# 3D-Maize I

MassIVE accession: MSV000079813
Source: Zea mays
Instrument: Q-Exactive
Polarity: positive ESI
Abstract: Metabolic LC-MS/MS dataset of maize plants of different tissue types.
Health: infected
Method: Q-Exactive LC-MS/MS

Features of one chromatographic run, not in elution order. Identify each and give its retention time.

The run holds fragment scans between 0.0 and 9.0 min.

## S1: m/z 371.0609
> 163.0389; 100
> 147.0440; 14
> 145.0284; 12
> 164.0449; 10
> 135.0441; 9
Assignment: Likely formula C15H14O11 ([M+H]+, ion C15H15O11+). Confidence 0.98. RT 99 s.
Annotated peaks: 135.0441 C8H7O2+; 145.0284 C9H5O2+; 147.0440 C9H7O2+; 163.0389 C9H7O3+
Ranked candidates for C15H14O11 [M+H]+: 2-O-Caffeoylhydroxycitric acid, O=C(O)CC(O)(C(=O)O)C(OC(=O)C=Cc1ccc(O)c(O)c1)C(=O)O (0.17); none of these (0.83)

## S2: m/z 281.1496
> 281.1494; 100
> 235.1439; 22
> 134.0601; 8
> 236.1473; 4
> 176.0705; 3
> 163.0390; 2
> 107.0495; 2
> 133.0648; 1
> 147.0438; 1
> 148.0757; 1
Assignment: Best ion formula, uncertain: C14H21N2O4+. Likely class: Carboxylic acids and derivatives. Confidence 0.90. RT 45 s.
Annotated peaks: 107.0495 C7H7O+; 133.0648 C9H9O+; 134.0601 C8H8NO+; 147.0438 C9H7O2+; 148.0757 C9H10NO+; 163.0390 C9H7O3+; 176.0705 C10H10NO2+; 235.1439 C13H19N2O2+ loss of CH2O2; 281.1494 C14H21N2O4+ precursor
Ranked candidates for C14H20N2O4 [M+H]+: CCC(C)C(N=Cc1c(CO)cnc(C)c1O)C(=O)O (0.17); Val-Tyr, CC(C)C(N)C(=O)NC(Cc1ccc(O)cc1)C(=O)O (0.03); none of these (0.80)

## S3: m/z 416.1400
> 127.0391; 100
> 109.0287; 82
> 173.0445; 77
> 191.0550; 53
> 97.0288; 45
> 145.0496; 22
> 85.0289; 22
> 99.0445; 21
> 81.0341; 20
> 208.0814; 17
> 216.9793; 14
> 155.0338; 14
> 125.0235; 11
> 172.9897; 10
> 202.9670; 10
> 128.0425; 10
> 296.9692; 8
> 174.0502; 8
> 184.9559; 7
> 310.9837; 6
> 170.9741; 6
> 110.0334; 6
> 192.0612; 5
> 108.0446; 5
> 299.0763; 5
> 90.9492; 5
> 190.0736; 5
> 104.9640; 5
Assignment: Likely formula C14H22O13 ([M+NH4]+, ion C14H26NO13+). Likely class: Organooxygen compounds. Confidence 0.95. RT 33 s.
Annotated peaks: 81.0341 C5H5O+; 85.0289 C4H5O2+; 97.0288 C5H5O2+; 99.0445 C5H7O2+; 109.0287 C6H5O2+; 125.0235 C6H5O3+; 127.0391 C6H7O3+; 145.0496 C6H9O4+; 155.0338 C7H7O4+; 173.0445 C7H9O5+; 184.9559 C2HO10+; 191.0550 C7H11O6+; 202.9670 C2H3O11+; 208.0814 C7H14NO6+; 299.0763 C13H15O8+

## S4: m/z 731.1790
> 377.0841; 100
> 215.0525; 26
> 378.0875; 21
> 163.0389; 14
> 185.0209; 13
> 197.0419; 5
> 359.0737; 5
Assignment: Ion formula C32H36NaO18+; adduct and structure open. Confidence 1.00. RT 66 s.
Annotated peaks: 163.0389 C9H7O3+; 185.0209 C9H6NaO3+; 197.0419 C7H10NaO5+; 215.0525 C7H12NaO6+; 359.0737 C16H16NaO8+; 377.0841 C16H18NaO9+

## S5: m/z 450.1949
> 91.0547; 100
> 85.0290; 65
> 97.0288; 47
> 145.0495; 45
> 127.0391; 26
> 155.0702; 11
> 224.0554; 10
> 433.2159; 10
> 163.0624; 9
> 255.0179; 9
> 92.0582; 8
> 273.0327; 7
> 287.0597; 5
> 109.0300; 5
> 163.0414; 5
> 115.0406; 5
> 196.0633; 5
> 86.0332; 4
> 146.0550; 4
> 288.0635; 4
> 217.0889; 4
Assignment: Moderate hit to Benzyl gentiobioside, O1C(COC2OC(CO)C(O)C(O)C2O)C(O)C(O)C(O)C1OCc1ccccc1; C19H28O11 as [M+NH4]+. The formula is firmer than the structure. (Organic oxygen compounds / Organooxygen compounds). RT 99 s.
Annotated peaks: 85.0290 C4H5O2+; 91.0547 C7H7+; 97.0288 C5H5O2+; 127.0391 C6H7O3+; 145.0495 C6H9O4+

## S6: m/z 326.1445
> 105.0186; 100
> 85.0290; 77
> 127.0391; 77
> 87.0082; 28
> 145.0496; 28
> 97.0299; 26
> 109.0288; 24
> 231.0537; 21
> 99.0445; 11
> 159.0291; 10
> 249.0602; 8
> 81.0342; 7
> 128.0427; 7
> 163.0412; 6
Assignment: Likely formula C12H20O9 ([M+NH4]+, ion C12H24NO9+). Likely class: Organooxygen compounds. Confidence 0.99. RT 72 s.
Annotated peaks: 81.0342 C5H5O+; 85.0290 C4H5O2+; 87.0082 C3H3O3+; 99.0445 C5H7O2+; 105.0186 C3H5O4+; 109.0288 C6H5O2+; 127.0391 C6H7O3+; 145.0496 C6H9O4+; 159.0291 C6H7O5+; 249.0602 C9H13O8+ loss of C3H11NO
Ranked candidates for C12H20O9 [M+NH4]+: CC(C)OC1OC(COC(=O)CC(=O)O)C(O)C(O)C1O (in silico) (0.15); CCCOC1OC(COC(=O)CC(=O)O)C(O)C(O)C1O (in silico) (0.07); none of these (0.78)

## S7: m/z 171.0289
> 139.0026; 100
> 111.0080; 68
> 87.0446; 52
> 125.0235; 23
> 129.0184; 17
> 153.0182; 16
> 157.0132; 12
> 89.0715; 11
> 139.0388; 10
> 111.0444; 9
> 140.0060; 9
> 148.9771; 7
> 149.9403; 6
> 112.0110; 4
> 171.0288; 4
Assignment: Ion formula C7H7O5+; adduct and structure open. Confidence 1.00. RT 42 s.
Annotated peaks: 87.0446 C4H7O2+ loss of C3O3; 111.0080 C5H3O3+ loss of C2H4O2; 125.0235 C6H5O3+ loss of CH2O2; 129.0184 C5H5O4+ loss of C2H2O; 153.0182 C7H5O4+ loss of H2O; 157.0132 C6H5O5+ loss of CH2; 171.0288 C7H7O5+ precursor

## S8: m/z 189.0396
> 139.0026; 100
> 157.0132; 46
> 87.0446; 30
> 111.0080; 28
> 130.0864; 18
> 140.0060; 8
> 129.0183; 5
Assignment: Likely formula C7H8O6 ([M+H]+, ion C7H9O6+). Confidence 0.97. RT 47 s.
Annotated peaks: 87.0446 C4H7O2+; 111.0080 C5H3O3+ loss of C2H6O3; 129.0183 C5H5O4+ loss of C2H4O2; 157.0132 C6H5O5+ loss of CH4O
Ranked candidates for C7H8O6 [M+H]+: 2-(2-methoxy-2-oxoethylidene)butanedioic acid, COC(=O)C=C(CC(=O)O)C(=O)O (0.26); 3-(methoxycarbonyl)pent-2-enedioic acid, COC(=O)C(=CC(=O)O)CC(=O)O (0.13); none of these (0.61)
